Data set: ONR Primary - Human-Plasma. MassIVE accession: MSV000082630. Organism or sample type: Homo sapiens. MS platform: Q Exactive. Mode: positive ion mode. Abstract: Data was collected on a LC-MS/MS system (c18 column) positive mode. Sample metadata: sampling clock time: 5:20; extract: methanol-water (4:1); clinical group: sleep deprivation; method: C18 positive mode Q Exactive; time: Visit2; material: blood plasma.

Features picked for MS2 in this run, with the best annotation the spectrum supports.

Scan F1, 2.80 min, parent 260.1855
56.018=5
78.973=6
79.078=6
82.981=6
84.081=8 = C5H10N+ (loss of C8H16O4)
85.028=100 = C4H5O2+ (loss of C9H21NO2)
87.897=7
114.091=8 = C6H12NO+ (loss of C7H14O3)
124.863=6
127.912=6
130.086=7 = C6H12NO2+ (loss of C7H14O2)
165.912=6
175.863=7
176.921=6
183.204=6
201.112=10 = C10H17O4+ (loss of C3H9N)
214.179=12 = C12H24NO2+ (loss of CH2O2)
260.185=35 = C13H26NO4+ (precursor)
ID: Composition C13H26NO4+; not identified further. (p = 0.99)

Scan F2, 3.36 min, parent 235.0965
102.055=12
107.049=22 = C7H7O+ (loss of C6H8O3)
133.065=20 = C9H9O+ (loss of C4H6O3)
143.085=6 = C11H11+ (loss of C2H4O4)
145.065=23 = C10H9O+ (loss of C3H6O3)
147.044=15 = C9H7O2+ (loss of C4H8O2)
151.039=42 = C8H7O3+ (loss of C5H8O)
153.069=4 = C12H9+ (loss of CH6O4)
157.065=16 = C11H9O+ (loss of C2H6O3)
160.061=4
161.096=44 = C11H13O+ (loss of C2H2O3)
171.080=100 = C12H11O+ (loss of CH2O2 + H2O)
181.065=4 = C13H9O+ (loss of 3 H2O)
189.090=30 = C12H13O2+ (loss of CH2O2)
193.929=5
199.075=8 = C13H11O2+ (loss of 2 H2O)
207.101=23 = C12H15O3+ (loss of CO)
211.940=6
217.085=19 = C13H13O3+ (loss of H2O)
235.096=32 = C13H15O4+ (precursor)
ID: Composition C13H15O4+; not identified further. (p = 1.00)

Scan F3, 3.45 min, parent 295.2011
69.045=100 = C3H5N2+
295.201=87 = C16H27N2O3+ (precursor)
ID: Best ion formula, uncertain: C16H27N2O3+. (p = 0.59)

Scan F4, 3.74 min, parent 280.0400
128.026=11 = C6H7ClN+ (loss of C7H5ClN2)
153.021=50 = C7H6ClN2+ (loss of C6H6ClN)
171.044=8
181.018=8
248.164=11
263.014=12 = C13H9Cl2N2+ (loss of NH3)
280.040=100 = C13H12Cl2N3+ (precursor)
ID: C13H12Cl2N3+; most likely C13H11Cl2N3 as [M+H]+. No structure assigned. Likely class: Benzene and substituted derivatives. (p = 0.94).
Chance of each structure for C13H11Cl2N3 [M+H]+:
- 1,2-bis(2-chlorophenyl)guanidine, NC(=Nc1ccccc1Cl)Nc1ccccc1Cl: 0.20
- 1,2-bis(4-chlorophenyl)guanidine, NC(=Nc1ccc(Cl)cc1)Nc1ccc(Cl)cc1: 0.09
- something else: 0.71

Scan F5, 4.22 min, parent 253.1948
122.856=5
171.117=5 = C13H15+ (loss of C6H10)
183.116=6 = C14H15+ (loss of C5H10)
197.132=31 = C15H17+ (loss of C4H8)
253.195=100 = C19H25+ (precursor)
ID: Composition C19H25+; not identified further. (p = 0.96)

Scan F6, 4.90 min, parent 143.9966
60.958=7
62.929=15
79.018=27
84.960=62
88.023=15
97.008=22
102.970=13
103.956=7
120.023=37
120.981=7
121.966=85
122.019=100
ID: No confident match or formula.

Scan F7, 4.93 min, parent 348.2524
59.915=4
105.070=5 = C8H9+
112.100=4
113.060=73 = C6H9O2+
120.081=20 = C8H10N+
147.080=10 = C10H11O+
168.146=4
244.205=53 = C17H26N+ (loss of C4H8O3)
290.211=100 = C18H28NO2+ (loss of C3H6O)
291.212=6
ID: Composition C21H34NO3+; not identified further. (p = 0.99)

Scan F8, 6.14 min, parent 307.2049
65.896=5
67.055=7 = C5H7+
81.070=14 = C6H9+
91.054=9 = C7H7+
93.070=7 = C7H9+
95.085=16 = C7H11+
97.065=13 = C6H9O+
109.101=10 = C8H13+ (loss of C14H14O)
117.070=6 = C9H9+ (loss of C13H18O)
119.085=9 = C9H11+ (loss of C13H16O)
121.065=13 = C8H9O+ (loss of C14H18)
121.101=16 = C9H13+ (loss of C13H14O)
131.086=10 = C10H11+ (loss of C12H16O)
133.064=32 = C9H9O+ (loss of C13H18)
135.117=9 = C10H15+ (loss of C12H12O)
145.065=12 = C10H9O+ (loss of C12H18)
147.081=39 = C10H11O+ (loss of C12H16)
157.064=8 = C11H9O+ (loss of C11H18)
159.080=11 = C11H11O+ (loss of C11H16)
161.096=9 = C11H13O+ (loss of C11H14)
161.132=12 = C12H17+ (loss of C10H10O)
163.148=9 = C12H19+ (loss of C10H8O)
185.097=9 = C13H13O+ (loss of C9H14)
185.131=8
191.143=8 = C13H19O+ (loss of C9H8)
211.111=8 = C15H15O+ (loss of C7H12)
307.204=100 = C22H27O+ (precursor)
ID: Composition C22H27O+; not identified further. This ion alone may not settle the call. (p = 0.96)

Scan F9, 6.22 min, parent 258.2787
57.053=5
58.066=47 = C3H8N+
62.060=11 = C2H8NO+ (loss of C14H28)
147.116=6
225.107=6
258.279=100 = C16H36NO+ (precursor)
ID: Composition C16H36NO+; not identified further. (p = 0.98)

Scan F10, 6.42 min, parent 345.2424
69.070=9 = C5H9+
70.065=10
71.929=4
72.937=5
81.070=8 = C6H9+
83.085=6 = C6H11+
90.947=7
95.085=7 = C7H11+
97.101=7 = C7H13+
99.092=5
99.948=4
112.099=51
114.935=6
116.951=5
133.065=7 = C9H9O+
145.065=6 = C10H9O+
147.080=9 = C10H11O+ (loss of C12H22O2)
151.039=100 = C8H7O3+ (loss of C14H26)
152.043=4
161.060=10 = C10H9O2+ (loss of C12H24O)
165.054=4 = C9H9O3+ (loss of C13H24)
173.059=4 = C11H9O2+ (loss of C11H24O)
174.008=4
175.075=4 = C11H11O2+ (loss of C11H22O)
177.055=8 = C10H9O3+ (loss of C12H24)
179.070=6 = C10H11O3+ (loss of C12H22)
191.070=15 = C11H11O3+ (loss of C11H22)
201.091=5 = C13H13O2+ (loss of C9H20O)
243.006=6
302.019=20
327.232=59 = C22H31O2+ (loss of H2O)
328.235=7
345.242=33 = C22H33O3+ (precursor)
ID: Composition C22H33O3+; not identified further. (p = 1.00)

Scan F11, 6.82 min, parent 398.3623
72.081=24 = C4H10N+
149.941=5
163.994=5
253.114=5
277.035=5
294.315=66 = C20H40N+ (loss of C4H8O3)
340.321=100 = C21H42NO2+ (loss of C3H6O)
ID: Composition C24H48NO3+; not identified further. (p = 0.96)

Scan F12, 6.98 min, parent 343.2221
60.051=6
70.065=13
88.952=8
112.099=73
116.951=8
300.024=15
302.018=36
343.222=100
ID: Not annotated.

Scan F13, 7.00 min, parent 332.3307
57.010=6
58.066=25 = C3H8N+
91.054=65 = C7H7+
116.098=6
129.055=6
183.199=6
240.269=32 = C16H34N+ (loss of C7H8)
246.134=7
332.331=100 = C23H42N+ (precursor)
ID: Composition C23H42N+; not identified further. (p = 1.00)

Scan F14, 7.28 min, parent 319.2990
55.055=6 = C4H7+
57.070=9 = C4H9+
67.055=50 = C5H7+
69.070=15 = C5H9+
71.086=5 = C5H11+
81.070=92 = C6H9+
83.086=9 = C6H11+
91.054=4 = C7H7+
93.070=9 = C7H9+
95.085=100 = C7H11+
97.101=6 = C7H13+
107.086=5 = C8H11+
109.101=64 = C8H13+
111.117=4 = C8H15+
119.085=7 = C9H11+
121.101=20 = C9H13+ (loss of C13H26O)
123.117=34 = C9H15+ (loss of C13H24O)
133.101=5 = C10H13+ (loss of C12H26O)
135.117=14 = C10H15+ (loss of C12H24O)
137.133=8 = C10H17+ (loss of C12H22O)
147.117=9 = C11H15+ (loss of C11H24O)
149.133=4 = C11H17+ (loss of C11H22O)
151.148=5 = C11H19+ (loss of C11H20O)
161.132=8 = C12H17+ (loss of C10H22O)
163.148=4 = C12H19+ (loss of C10H20O)
186.833=4
244.859=4
254.842=4
272.854=16
301.290=9
319.299=91 = C22H39O+ (precursor)
ID: Composition C22H39O+; not identified further. (p = 1.00)
